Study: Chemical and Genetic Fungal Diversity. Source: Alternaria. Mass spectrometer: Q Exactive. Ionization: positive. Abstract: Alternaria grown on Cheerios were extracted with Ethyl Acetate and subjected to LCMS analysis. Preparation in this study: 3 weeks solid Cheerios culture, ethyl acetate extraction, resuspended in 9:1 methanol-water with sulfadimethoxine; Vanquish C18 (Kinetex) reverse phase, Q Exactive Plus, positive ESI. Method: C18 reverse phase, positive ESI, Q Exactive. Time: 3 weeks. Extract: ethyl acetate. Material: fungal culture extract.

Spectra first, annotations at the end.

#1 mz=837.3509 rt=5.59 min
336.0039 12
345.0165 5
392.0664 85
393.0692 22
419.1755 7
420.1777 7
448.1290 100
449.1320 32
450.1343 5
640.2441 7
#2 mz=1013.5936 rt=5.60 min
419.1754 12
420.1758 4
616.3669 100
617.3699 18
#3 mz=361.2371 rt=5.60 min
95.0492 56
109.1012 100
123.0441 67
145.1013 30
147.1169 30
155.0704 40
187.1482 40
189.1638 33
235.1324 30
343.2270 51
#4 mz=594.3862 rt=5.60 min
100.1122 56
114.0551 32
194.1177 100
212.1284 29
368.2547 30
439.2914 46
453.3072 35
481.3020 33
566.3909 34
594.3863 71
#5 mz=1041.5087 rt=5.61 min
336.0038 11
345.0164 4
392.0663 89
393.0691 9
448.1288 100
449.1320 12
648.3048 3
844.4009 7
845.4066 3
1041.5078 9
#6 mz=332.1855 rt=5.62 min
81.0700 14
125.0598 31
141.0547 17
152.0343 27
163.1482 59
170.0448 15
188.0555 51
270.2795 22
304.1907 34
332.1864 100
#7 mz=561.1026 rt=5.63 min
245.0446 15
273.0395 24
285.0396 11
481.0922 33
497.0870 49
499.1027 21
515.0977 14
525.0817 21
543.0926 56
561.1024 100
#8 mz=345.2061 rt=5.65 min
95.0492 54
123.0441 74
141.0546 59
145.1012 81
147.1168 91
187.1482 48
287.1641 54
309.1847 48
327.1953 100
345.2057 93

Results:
1 (837.3509): No confident match or formula.
2 (1013.5936): No confident match or formula.
3 (361.2371): Ion formula C22H33O4+; adduct and structure open.
Peak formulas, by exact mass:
  343.2270: C22H31O3+ (loss of H2O)
  235.1324: C14H19O3+
  189.1638: C14H21+
  187.1482: C14H19+
  155.0704: C8H11O3+
  147.1169: C11H15+
  145.1013: C11H13+
  123.0441: C7H7O2+
  109.1012: C8H13+
  95.0492: C6H7O+
4 (594.3862): Ion C30H52N5O7+, likely [M+H]+ of C30H51N5O7; structure open.
Peak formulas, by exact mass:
  594.3863: C30H52N5O7+ (precursor)
  566.3909: C29H52N5O6+ (loss of CO)
  481.3020: C24H41N4O6+
  453.3072: C23H41N4O5+
  439.2914: C22H39N4O5+
  368.2547: C19H34N3O4+
  212.1284: C11H18NO3+
  194.1177: C11H16NO2+
  114.0551: C5H8NO2+
  100.1122: C6H14N+
Structure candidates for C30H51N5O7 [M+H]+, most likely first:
  Destruxin B, CCC(C)C1N=C(O)C2CCCN2C(=O)C(CC(C)C)OC(=O)CCN=C(O)C(C)N(C)C(=O)C(C(C)C)N(C)C1=O: 0.10
  Bursaphelocide-B, CCC(C)C1N=C(O)C2CCCN2C(=O)C(C(C)CC)OC(=O)CCN=C(O)C(C)N(C)C(=O)C(C(C)C)N(C)C1=O: 0.05
  other: 0.85
5 (1041.5087): Not annotated.
6 (332.1855): Ion formula C19H26NO4+; adduct and structure open.
Peak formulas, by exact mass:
  332.1864: C19H26NO4+ (precursor)
  304.1907: C18H26NO3+ (loss of CO)
  170.0448: C7H8NO4+
  163.1482: C12H19+
  152.0343: C7H6NO3+
  141.0547: C7H9O3+
  125.0598: C7H9O2+
  81.0700: C6H9+
7 (561.1026): Ion formula C29H21O12+; adduct and structure open.
Peak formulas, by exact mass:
  561.1024: C29H21O12+ (precursor)
  543.0926: C29H19O11+ (loss of H2O)
  525.0817: C29H17O10+ (loss of 2 H2O)
  515.0977: C28H19O10+ (loss of CH2O2)
  499.1027: C28H19O9+ (loss of CH2O3)
  497.0870: C28H17O9+ (loss of CH2O2 + H2O)
  481.0922: C28H17O8+ (loss of CH4O4)
  285.0396: C15H9O6+
  273.0395: C14H9O6+
  245.0446: C13H9O5+
8 (345.2061): Ion formula C21H29O4+; adduct and structure open.
Peak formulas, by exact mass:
  345.2057: C21H29O4+ (precursor)
  327.1953: C21H27O3+ (loss of H2O)
  309.1847: C21H25O2+ (loss of 2 H2O)
  287.1641: C18H23O3+ (loss of C3H6O)
  187.1482: C14H19+
  147.1168: C11H15+
  145.1012: C11H13+
  141.0546: C7H9O3+
  123.0441: C7H7O2+
  95.0492: C6H7O+
